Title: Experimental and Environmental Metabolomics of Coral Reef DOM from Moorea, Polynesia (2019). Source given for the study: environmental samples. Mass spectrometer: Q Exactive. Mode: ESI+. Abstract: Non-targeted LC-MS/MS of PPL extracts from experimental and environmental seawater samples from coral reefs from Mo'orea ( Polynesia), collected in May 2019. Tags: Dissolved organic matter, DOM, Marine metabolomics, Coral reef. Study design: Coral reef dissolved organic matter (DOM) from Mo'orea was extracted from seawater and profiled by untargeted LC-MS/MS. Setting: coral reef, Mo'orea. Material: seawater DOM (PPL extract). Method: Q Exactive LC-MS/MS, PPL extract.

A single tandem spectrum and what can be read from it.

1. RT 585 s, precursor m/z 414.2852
m/z: 95.0492 abundance: 73 assignment: C6H7O+
m/z: 97.0648 abundance: 19 assignment: C6H9O+
m/z: 109.0648 abundance: 4
m/z: 135.0805 abundance: 5 assignment: C9H11O+
m/z: 139.0754 abundance: 44 assignment: C8H11O2+
m/z: 139.1114 abundance: 3
m/z: 149.0962 abundance: 7 assignment: C10H13O+
m/z: 151.0754 abundance: 4
m/z: 155.1066 abundance: 4
m/z: 167.1067 abundance: 100 assignment: C10H15O2+
m/z: 173.1174 abundance: 5 assignment: C9H17O3+
m/z: 207.1380 abundance: 9 assignment: C13H19O2+
m/z: 225.1487 abundance: 8 assignment: C13H21O3+
Call: Ion formula C22H40NO6+; adduct and structure open.
